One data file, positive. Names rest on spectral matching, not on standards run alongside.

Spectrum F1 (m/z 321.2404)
321.239 [1.00] precursor, 131.071 [0.10] C6H11O3+, 109.065 [0.09] C7H9O+
What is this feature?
Composition C18H34NaO3+; not identified further. Another ion of the same compound would help confirm this. tR 5.7 min.

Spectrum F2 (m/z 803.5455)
635.089 [0.05], 605.391 [0.06], 591.283 [0.06], 547.147 [0.09], 541.173 [0.05], 513.223 [0.08], 486.236 [0.06], 432.251 [0.08], 430.264 [0.05], 415.205 [0.13], 414.269 [0.29], 413.265 [1.00] C24H38NaO4+, 410.216 [0.07], 391.285 [0.06] C24H39O4+, 369.196 [0.06], 334.028 [0.05], 310.244 [0.05], 304.191 [0.09], 301.023 [0.06], 298.223 [0.05], 221.118 [0.05] C13H17O3+, 152.923 [0.06]
Which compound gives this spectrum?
Composition C48H76NaO8+; not identified further. tR 3.9 min.

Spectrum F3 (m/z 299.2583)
299.258 [0.94] precursor, 281.246 [0.53] C18H33O2+, 264.245 [0.14], 263.237 [0.33] C18H31O+, 254.261 [0.16], 253.253 [0.72] C17H33O+, 246.233 [0.15] C18H30+•, 245.226 [0.48] C18H29+, 235.246 [0.16], 225.179 [0.13], 197.151 [0.12], 193.160 [0.17], 163.151 [0.15], 151.148 [0.12] C11H19+, 151.119 [0.13], 141.128 [1.00] C9H17O+, 111.116 [0.30] C8H15+, 109.101 [0.16] C8H13+, 107.086 [0.27] C8H11+, 97.101 [0.25] C7H13+, 95.085 [0.15] C7H11+, 83.086 [0.47] C6H11+
Best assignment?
Composition C18H35O3+; not identified further. tR 5.6 min.

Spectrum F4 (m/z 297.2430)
297.243 [0.20] precursor, 295.153 [0.11], 292.167 [0.09], 280.237 [0.42], 280.158 [0.08], 279.230 [1.00] C18H31O2+, 277.097 [0.09], 261.223 [0.37], 257.242 [0.10], 244.212 [0.10], 243.209 [0.26] C18H27+, 236.119 [0.13], 233.223 [0.14], 224.899 [0.08], 177.163 [0.08] C13H21+, 171.137 [0.08] C10H19O2+, 169.138 [0.08], 165.123 [0.13], 164.116 [0.08], 141.120 [0.10], 99.081 [0.25] C6H11O+, 81.069 [0.22] C6H9+
Annotation?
Composition C18H33O3+; not identified further. tR 5.3 min.

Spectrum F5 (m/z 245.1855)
245.186 [1.00] precursor, 242.990 [0.05], 227.170 [0.04], 227.137 [0.04], 212.103 [0.05], 208.106 [0.04], 201.128 [0.03], 198.120 [0.04], 197.060 [0.04], 194.111 [0.04], 173.119 [0.04], 164.017 [0.03], 158.098 [0.04], 158.007 [0.04], 124.083 [0.04], 87.099 [0.09], 86.096 [0.82] C5H12N+
What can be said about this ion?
Ion C12H25N2O3+, likely [M+H]+ of C12H24N2O3; structure open. Class: Carboxylic acids and derivatives. tR 2.2 min.
Candidates for C12H24N2O3 [M+H]+, with the chance of each: Leucylleucine, CC(C)CC(N)C(=O)NC(CC(C)C)C(=O)O, p=0.33 | 2-[[(2S)-2-amino-4-methylpentanoyl]amino]hexanoic acid, CCCCC(NC(=O)C(N)CC(C)C)C(=O)O, p=0.06 | H-Leu-Ile-OH, CCC(C)C(NC(=O)C(N)CC(C)C)C(=O)O, p=0.06 | H-Ile-Leu-OH, CCC(C)C(N)C(=O)NC(CC(C)C)C(=O)O, p=0.04 | none of these, p=0.51

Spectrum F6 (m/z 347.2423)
311.222 [0.24] C18H31O4+, 294.208 [0.19], 293.211 [1.00] C18H29O3+, 276.213 [0.11], 275.202 [0.37], 265.217 [0.09] C17H29O2+, 257.191 [0.05] C18H25O+, 247.207 [0.05], 174.127 [0.08], 163.107 [0.05], 159.116 [0.06] C12H15+, 155.107 [0.06] C9H15O2+, 143.086 [0.04] C11H11+, 133.102 [0.08] C10H13+, 125.097 [0.05], 121.099 [0.04], 91.057 [0.04]
What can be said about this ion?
Ion C18H35O6+, likely [M+H]+ of C18H34O6; structure open. Class: Fatty Acyls. tR 3.1 min.
Candidates for C18H34O6 [M+H]+, with the chance of each: Phloionic acid, O=C(O)CCCCCCCC(O)C(O)CCCCCCCC(=O)O, p=0.46 | 13-(2,3-dihydroxycyclopentyl)-6,7-dihydroxytridecanoic acid, O=C(O)CCCCC(O)C(O)CCCCCCC1CCC(O)C1O, p=0.03 | none of these, p=0.51

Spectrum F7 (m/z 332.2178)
332.223 [0.05], 245.190 [0.10], 201.124 [0.62] C9H17N2O3+, 175.140 [0.05], 174.132 [0.11], 173.128 [1.00] C8H17N2O2+, 120.079 [0.05], 86.096 [0.15] C5H12N+
Annotation?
Ion C15H30N3O5+, likely [M+H]+ of C15H29N3O5; structure open. Class: Carboxylic acids and derivatives. tR 2.5 min.
Candidates for C15H29N3O5 [M+H]+, with the chance of each: Ser-Leu-Leu, CC(C)CC(NC(=O)C(CC(C)C)NC(=O)C(N)CO)C(=O)O, p=0.23 | Ser-Leu-Ile, CCC(C)C(NC(=O)C(CC(C)C)NC(=O)C(N)CO)C(=O)O, p=0.09 | Ser-Ile-Leu, CCC(C)C(NC(=O)C(N)CO)C(=O)NC(CC(C)C)C(=O)O, p=0.07 | Ser-Ile-Ile, CCC(C)C(NC(=O)C(NC(=O)C(N)CO)C(C)CC)C(=O)O, p=0.05 | none of these, p=0.56

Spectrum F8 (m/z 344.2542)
344.252 [0.12] precursor, 342.244 [0.23], 312.062 [0.05], 246.188 [0.04], 245.190 [0.14] C15H23N3+•, 232.170 [0.06] C15H22NO+, 231.173 [0.22], 230.157 [0.07], 229.154 [0.34] C11H21N2O3+, 227.171 [0.06], 214.169 [0.05], 213.161 [1.00] C11H21N2O2+, 211.145 [0.10] C11H19N2O2+, 187.170 [0.04], 186.169 [0.10], 185.164 [0.98] C10H21N2O+, 132.102 [0.10] C6H14NO2+, 86.096 [0.43] C5H12N+
Annotation?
Ion C17H34N3O4+, likely [M+H]+ of C17H33N3O4; structure open. tR 2.6 min.

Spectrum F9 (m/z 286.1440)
286.144 [1.00] precursor, 202.059 [0.08], 201.054 [0.39] C12H9O3+, 173.061 [0.04], 171.044 [0.10] C11H7O2+, 143.048 [0.06] C10H7O+, 135.045 [0.10] C8H7O2+, 115.054 [0.12] C9H7+, 112.077 [0.02] C6H10NO+, 86.098 [0.02]
Best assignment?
[M+H]+, C17H19NO3, O=C(C=CC=Cc1ccc2c(c1)OCO2)N1CCCCC1, Piperine [level 2]. tR 3.8 min.

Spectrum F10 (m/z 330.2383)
330.240 [0.27] precursor, 328.216 [0.06], 327.160 [0.05], 301.137 [0.05], 232.169 [0.04] C15H22NO+, 231.170 [0.19] C11H23N2O3+, 223.127 [0.06], 213.157 [0.07], 201.124 [0.20] C9H17N2O3+, 200.143 [0.12] C14H18N+, 199.143 [1.00] C10H19N2O2+, 173.128 [0.29] C8H17N2O2+, 171.148 [0.83] C9H19N2O+, 110.069 [0.06], 86.095 [0.06]
Which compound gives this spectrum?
Ion C16H32N3O4+, likely [M+H]+ of C16H31N3O4; structure open. tR 2.4 min.
Candidates for C16H31N3O4 [M+H]+, with the chance of each: Val-Val-Ile, CCC(C)C(NC(=O)C(NC(=O)C(N)C(C)C)C(C)C)C(=O)O, p=0.16 | Val-Val-Leu, CC(C)CC(NC(=O)C(NC(=O)C(N)C(C)C)C(C)C)C(=O)O, p=0.12 | none of these, p=0.72
